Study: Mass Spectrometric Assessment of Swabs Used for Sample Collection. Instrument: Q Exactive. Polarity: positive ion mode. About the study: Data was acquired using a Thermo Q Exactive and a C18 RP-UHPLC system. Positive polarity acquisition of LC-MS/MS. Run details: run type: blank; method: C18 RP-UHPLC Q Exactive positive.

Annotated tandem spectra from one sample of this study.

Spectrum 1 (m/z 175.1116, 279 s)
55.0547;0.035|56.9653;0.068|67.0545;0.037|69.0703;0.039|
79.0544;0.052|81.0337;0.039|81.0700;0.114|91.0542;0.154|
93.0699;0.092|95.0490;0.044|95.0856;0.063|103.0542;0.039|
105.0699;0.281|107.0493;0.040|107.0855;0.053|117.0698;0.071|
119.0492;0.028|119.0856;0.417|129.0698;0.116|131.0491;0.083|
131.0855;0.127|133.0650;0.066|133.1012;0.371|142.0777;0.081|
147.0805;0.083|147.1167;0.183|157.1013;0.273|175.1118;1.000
Composition C12H15O+; not identified further. (p = 1.00).
Peak assignments: 55.0547 = C4H7+; 67.0545 = C5H7+; 69.0703 = C5H9+; 79.0544 = C6H7+; 81.0337 = C5H5O+; 81.0700 = C6H9+; 91.0542 = C7H7+; 93.0699 = C7H9+; 95.0490 = C6H7O+; 95.0856 = C7H11+; 103.0542 = C8H7+; 105.0699 = C8H9+; 107.0493 = C7H7O+; 107.0855 = C8H11+; 117.0698 = C9H9+; 119.0492 = C8H7O+; 119.0856 = C9H11+; 129.0698 = C10H9+; 131.0491 = C9H7O+; 131.0855 = C10H11+; 133.0650 = C9H9O+; 142.0777 = C11H10+•; 147.0805 = C10H11O+; 147.1167 = C11H15+; 157.1013 = C12H13+; 175.1118 = precursor

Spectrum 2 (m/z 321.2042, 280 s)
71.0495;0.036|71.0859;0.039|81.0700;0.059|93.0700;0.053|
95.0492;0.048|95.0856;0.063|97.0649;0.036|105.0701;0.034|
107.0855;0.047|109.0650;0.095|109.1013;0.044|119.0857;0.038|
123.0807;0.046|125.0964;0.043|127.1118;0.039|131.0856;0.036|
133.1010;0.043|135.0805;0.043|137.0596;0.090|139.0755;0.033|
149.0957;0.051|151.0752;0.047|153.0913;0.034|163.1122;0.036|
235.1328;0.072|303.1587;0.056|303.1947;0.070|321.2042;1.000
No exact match. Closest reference: FA 18:3;O2 ([M+H-H2O]+ 293.2111), shifted by +27.9949 (+CO). Ion formula C19H29O4+. The formula is firmer than the structure.
Peak assignments: 71.0495 = C4H7O+; 81.0700 = C6H9+; 93.0700 = C7H9+; 95.0492 = C6H7O+; 95.0856 = C7H11+; 97.0649 = C6H9O+; 105.0701 = C8H9+; 107.0855 = C8H11+; 109.0650 = C7H9O+; 109.1013 = C8H13+; 119.0857 = C9H11+; 131.0856 = C10H11+; 135.0805 = C9H11O+; 137.0596 = C8H9O2+; 139.0755 = C8H11O2+; 149.0957 = C10H13O+; 151.0752 = C9H11O2+; 153.0913 = C9H13O2+; 163.1122 = C11H15O+; 303.1947 = C19H27O3+; 321.2042 = precursor

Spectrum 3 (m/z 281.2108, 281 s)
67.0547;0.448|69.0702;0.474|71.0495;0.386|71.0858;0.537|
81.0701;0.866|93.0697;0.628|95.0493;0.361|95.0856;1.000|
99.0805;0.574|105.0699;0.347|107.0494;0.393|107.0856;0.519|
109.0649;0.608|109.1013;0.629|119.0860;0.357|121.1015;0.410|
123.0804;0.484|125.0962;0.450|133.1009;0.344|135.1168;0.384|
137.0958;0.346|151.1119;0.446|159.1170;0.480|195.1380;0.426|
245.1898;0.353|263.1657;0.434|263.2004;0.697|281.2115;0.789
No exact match. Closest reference: FA 18:3;O2 ([M+H-H2O]+ 293.2111), shifted by -12.0000 (-C). Ion formula C17H29O3+. The link is tentative.
Peak assignments: 67.0547 = C5H7+; 69.0702 = C5H9+; 71.0495 = C4H7O+; 71.0858 = C5H11+; 81.0701 = C6H9+; 93.0697 = C7H9+; 95.0493 = C6H7O+; 95.0856 = C7H11+; 99.0805 = C6H11O+; 105.0699 = C8H9+; 107.0494 = C7H7O+; 107.0856 = C8H11+; 109.0649 = C7H9O+; 109.1013 = C8H13+; 119.0860 = C9H11+; 135.1168 = C10H15+; 137.0958 = C9H13O+; 151.1119 = C10H15O+; 263.2004 = C17H27O2+; 281.2115 = precursor

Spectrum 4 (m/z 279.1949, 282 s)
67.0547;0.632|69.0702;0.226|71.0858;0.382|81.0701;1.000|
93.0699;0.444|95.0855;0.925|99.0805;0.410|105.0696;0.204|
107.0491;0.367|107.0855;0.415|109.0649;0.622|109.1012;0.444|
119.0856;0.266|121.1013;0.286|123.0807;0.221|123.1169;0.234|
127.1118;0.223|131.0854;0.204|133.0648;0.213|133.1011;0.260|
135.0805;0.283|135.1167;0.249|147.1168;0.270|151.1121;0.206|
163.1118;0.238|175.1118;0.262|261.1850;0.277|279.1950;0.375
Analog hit: FA 18:3;O | [M+H]+ | delta -16.0313 | -CH4. So [M+H]+ of C17H26O3. The scaffold is a hypothesis.
Peak assignments: 67.0547 = C5H7+; 69.0702 = C5H9+; 71.0858 = C5H11+; 81.0701 = C6H9+; 93.0699 = C7H9+; 95.0855 = C7H11+; 99.0805 = C6H11O+; 105.0696 = C8H9+; 107.0491 = C7H7O+; 107.0855 = C8H11+; 109.0649 = C7H9O+; 109.1012 = C8H13+; 119.0856 = C9H11+; 123.1169 = C9H15+; 131.0854 = C10H11+; 135.0805 = C9H11O+; 135.1167 = C10H15+; 147.1168 = C11H15+; 151.1121 = C10H15O+; 163.1118 = C11H15O+; 175.1118 = C12H15O+; 261.1850 = C17H25O2+; 279.1950 = precursor

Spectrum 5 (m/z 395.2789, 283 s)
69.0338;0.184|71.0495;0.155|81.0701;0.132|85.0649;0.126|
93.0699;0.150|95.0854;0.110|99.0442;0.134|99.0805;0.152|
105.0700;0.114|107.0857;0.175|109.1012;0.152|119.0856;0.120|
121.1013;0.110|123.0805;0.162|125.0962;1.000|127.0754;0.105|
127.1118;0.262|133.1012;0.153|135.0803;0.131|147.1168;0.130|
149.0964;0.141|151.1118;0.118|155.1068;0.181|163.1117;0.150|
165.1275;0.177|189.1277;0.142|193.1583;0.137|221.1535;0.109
Composition C23H39O5+; not identified further. (p = 0.98).
Peak assignments: 69.0338 = C4H5O+; 71.0495 = C4H7O+; 81.0701 = C6H9+; 85.0649 = C5H9O+; 93.0699 = C7H9+; 95.0854 = C7H11+; 99.0442 = C5H7O2+; 99.0805 = C6H11O+; 105.0700 = C8H9+; 107.0857 = C8H11+; 109.1012 = C8H13+; 119.0856 = C9H11+; 127.0754 = C7H11O2+; 127.1118 = C8H15O+; 135.0803 = C9H11O+; 147.1168 = C11H15+; 149.0964 = C10H13O+; 151.1118 = C10H15O+; 155.1068 = C9H15O2+; 163.1117 = C11H15O+; 165.1275 = C11H17O+; 189.1277 = C13H17O+; 193.1583 = C13H21O+; 221.1535 = C14H21O2+

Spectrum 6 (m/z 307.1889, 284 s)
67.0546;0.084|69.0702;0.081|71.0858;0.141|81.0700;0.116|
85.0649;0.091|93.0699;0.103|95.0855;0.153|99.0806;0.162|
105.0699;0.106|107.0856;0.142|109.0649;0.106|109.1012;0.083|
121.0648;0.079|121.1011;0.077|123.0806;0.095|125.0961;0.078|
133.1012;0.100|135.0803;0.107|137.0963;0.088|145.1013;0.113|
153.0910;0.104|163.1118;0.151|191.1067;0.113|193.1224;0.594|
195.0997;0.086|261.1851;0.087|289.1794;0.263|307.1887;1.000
No confident match or formula.

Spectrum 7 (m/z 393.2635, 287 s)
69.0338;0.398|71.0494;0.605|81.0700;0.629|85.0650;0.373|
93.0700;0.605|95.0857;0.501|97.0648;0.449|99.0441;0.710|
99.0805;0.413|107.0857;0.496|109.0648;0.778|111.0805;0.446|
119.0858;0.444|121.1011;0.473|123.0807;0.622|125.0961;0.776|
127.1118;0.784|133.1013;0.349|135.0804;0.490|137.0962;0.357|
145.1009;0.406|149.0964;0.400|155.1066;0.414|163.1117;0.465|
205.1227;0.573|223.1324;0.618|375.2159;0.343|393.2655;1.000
Composition C23H37O5+; not identified further. (p = 0.98).
Peak assignments: 69.0338 = C4H5O+; 71.0494 = C4H7O+; 81.0700 = C6H9+; 85.0650 = C5H9O+; 93.0700 = C7H9+; 95.0857 = C7H11+; 97.0648 = C6H9O+; 99.0441 = C5H7O2+; 99.0805 = C6H11O+; 107.0857 = C8H11+; 109.0648 = C7H9O+; 111.0805 = C7H11O+; 119.0858 = C9H11+; 127.1118 = C8H15O+; 135.0804 = C9H11O+; 137.0962 = C9H13O+; 145.1009 = C11H13+; 149.0964 = C10H13O+; 155.1066 = C9H15O2+; 163.1117 = C11H15O+; 205.1227 = C13H17O2+; 223.1324 = C13H19O3+; 393.2655 = precursor

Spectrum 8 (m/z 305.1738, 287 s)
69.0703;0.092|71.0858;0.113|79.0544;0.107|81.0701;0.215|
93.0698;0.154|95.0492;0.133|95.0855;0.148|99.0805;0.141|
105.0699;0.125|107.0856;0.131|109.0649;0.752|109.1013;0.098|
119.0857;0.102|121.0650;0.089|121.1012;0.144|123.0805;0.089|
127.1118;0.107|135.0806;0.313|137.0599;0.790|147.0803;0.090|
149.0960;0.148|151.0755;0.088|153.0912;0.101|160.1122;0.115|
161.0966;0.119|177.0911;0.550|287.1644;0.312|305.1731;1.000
Best ion formula, uncertain: C18H25O4+. (p = 0.81).
Peak assignments: 69.0703 = C5H9+; 71.0858 = C5H11+; 79.0544 = C6H7+; 81.0701 = C6H9+; 93.0698 = C7H9+; 95.0492 = C6H7O+; 95.0855 = C7H11+; 99.0805 = C6H11O+; 105.0699 = C8H9+; 107.0856 = C8H11+; 109.0649 = C7H9O+; 109.1013 = C8H13+; 119.0857 = C9H11+; 121.0650 = C8H9O+; 127.1118 = C8H15O+; 135.0806 = C9H11O+; 137.0599 = C8H9O2+; 147.0803 = C10H11O+; 149.0960 = C10H13O+; 151.0755 = C9H11O2+; 153.0912 = C9H13O2+; 161.0966 = C11H13O+; 177.0911 = C11H13O2+; 287.1644 = C18H23O3+; 305.1731 = precursor

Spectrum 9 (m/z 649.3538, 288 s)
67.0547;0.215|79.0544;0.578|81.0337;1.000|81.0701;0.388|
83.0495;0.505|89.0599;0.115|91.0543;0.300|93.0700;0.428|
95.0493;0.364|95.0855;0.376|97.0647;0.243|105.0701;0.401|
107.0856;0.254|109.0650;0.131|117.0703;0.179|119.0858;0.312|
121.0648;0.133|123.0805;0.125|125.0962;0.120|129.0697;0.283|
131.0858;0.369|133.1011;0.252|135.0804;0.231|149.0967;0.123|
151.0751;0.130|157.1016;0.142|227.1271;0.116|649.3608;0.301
Composition C35H53O11+; not identified further. (p = 0.94).
Peak assignments: 67.0547 = C5H7+; 79.0544 = C6H7+; 81.0337 = C5H5O+; 81.0701 = C6H9+; 83.0495 = C5H7O+; 89.0599 = C4H9O2+; 91.0543 = C7H7+; 93.0700 = C7H9+; 95.0493 = C6H7O+; 95.0855 = C7H11+; 97.0647 = C6H9O+; 105.0701 = C8H9+; 107.0856 = C8H11+; 109.0650 = C7H9O+; 117.0703 = C9H9+; 119.0858 = C9H11+; 121.0648 = C8H9O+; 129.0697 = C10H9+; 131.0858 = C10H11+; 135.0804 = C9H11O+; 149.0967 = C10H13O+; 151.0751 = C9H11O2+; 157.1016 = C12H13+; 227.1271 = C12H19O4+; 649.3608 = precursor

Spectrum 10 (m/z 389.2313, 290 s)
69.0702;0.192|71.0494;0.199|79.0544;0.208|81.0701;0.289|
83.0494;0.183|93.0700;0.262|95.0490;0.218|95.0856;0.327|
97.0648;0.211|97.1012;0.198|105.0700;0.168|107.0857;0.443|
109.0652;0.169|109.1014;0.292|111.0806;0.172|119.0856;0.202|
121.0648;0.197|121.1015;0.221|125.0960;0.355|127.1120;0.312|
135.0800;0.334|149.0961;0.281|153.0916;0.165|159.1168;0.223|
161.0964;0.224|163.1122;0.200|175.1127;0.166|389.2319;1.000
Composition C23H33O5+; not identified further. (p = 0.91).
Peak assignments: 69.0702 = C5H9+; 71.0494 = C4H7O+; 79.0544 = C6H7+; 81.0701 = C6H9+; 83.0494 = C5H7O+; 93.0700 = C7H9+; 95.0490 = C6H7O+; 95.0856 = C7H11+; 97.0648 = C6H9O+; 97.1012 = C7H13+; 105.0700 = C8H9+; 107.0857 = C8H11+; 109.0652 = C7H9O+; 109.1014 = C8H13+; 111.0806 = C7H11O+; 119.0856 = C9H11+; 121.0648 = C8H9O+; 127.1120 = C8H15O+; 135.0800 = C9H11O+; 149.0961 = C10H13O+; 153.0916 = C9H13O2+; 159.1168 = C12H15+; 161.0964 = C11H13O+; 163.1122 = C11H15O+; 175.1127 = C12H15O+; 389.2319 = precursor

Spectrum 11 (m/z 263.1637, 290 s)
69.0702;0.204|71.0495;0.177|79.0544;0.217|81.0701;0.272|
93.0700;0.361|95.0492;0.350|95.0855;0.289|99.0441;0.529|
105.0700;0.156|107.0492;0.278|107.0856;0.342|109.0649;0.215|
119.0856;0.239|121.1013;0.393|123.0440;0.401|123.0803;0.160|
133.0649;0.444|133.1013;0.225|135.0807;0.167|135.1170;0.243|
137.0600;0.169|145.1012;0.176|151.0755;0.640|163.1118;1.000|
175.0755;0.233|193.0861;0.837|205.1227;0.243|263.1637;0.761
Ion C16H23O3+, likely [M+H]+ of C16H22O3; structure open. (p = 0.91).
Peak assignments: 69.0702 = C5H9+; 71.0495 = C4H7O+; 79.0544 = C6H7+; 81.0701 = C6H9+; 93.0700 = C7H9+; 95.0492 = C6H7O+; 95.0855 = C7H11+; 99.0441 = C5H7O2+; 105.0700 = C8H9+; 107.0492 = C7H7O+; 107.0856 = C8H11+; 109.0649 = C7H9O+; 119.0856 = C9H11+; 123.0440 = C7H7O2+; 133.0649 = C9H9O+; 135.0807 = C9H11O+; 135.1170 = C10H15+; 137.0600 = C8H9O2+; 145.1012 = C11H13+; 151.0755 = C9H11O2+; 163.1118 = C11H15O+; 175.0755 = C11H11O2+; 193.0861 = C11H13O3+; 205.1227 = C13H17O2+; 263.1637 = precursor

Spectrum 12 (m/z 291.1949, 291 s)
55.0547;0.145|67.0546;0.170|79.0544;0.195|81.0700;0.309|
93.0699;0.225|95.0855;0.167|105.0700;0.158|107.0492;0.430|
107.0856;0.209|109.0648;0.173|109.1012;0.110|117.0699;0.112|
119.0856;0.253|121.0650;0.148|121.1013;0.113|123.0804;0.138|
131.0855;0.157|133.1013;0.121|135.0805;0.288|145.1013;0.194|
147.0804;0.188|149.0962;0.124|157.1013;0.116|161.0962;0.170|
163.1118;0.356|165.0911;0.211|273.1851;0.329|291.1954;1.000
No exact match. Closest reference: FA 18:2;O3 ([M+H-2H2O]+ 293.2111), shifted by -2.0157 (-H2). Ion formula C18H27O3+. The formula is firmer than the structure.
Peak assignments: 55.0547 = C4H7+; 67.0546 = C5H7+; 79.0544 = C6H7+; 81.0700 = C6H9+; 93.0699 = C7H9+; 95.0855 = C7H11+; 105.0700 = C8H9+; 107.0492 = C7H7O+; 107.0856 = C8H11+; 109.0648 = C7H9O+; 109.1012 = C8H13+; 117.0699 = C9H9+; 119.0856 = C9H11+; 121.0650 = C8H9O+; 131.0855 = C10H11+; 135.0805 = C9H11O+; 145.1013 = C11H13+; 147.0804 = C10H11O+; 149.0962 = C10H13O+; 157.1013 = C12H13+; 161.0962 = C11H13O+; 163.1118 = C11H15O+; 273.1851 = C18H25O2+; 291.1954 = precursor
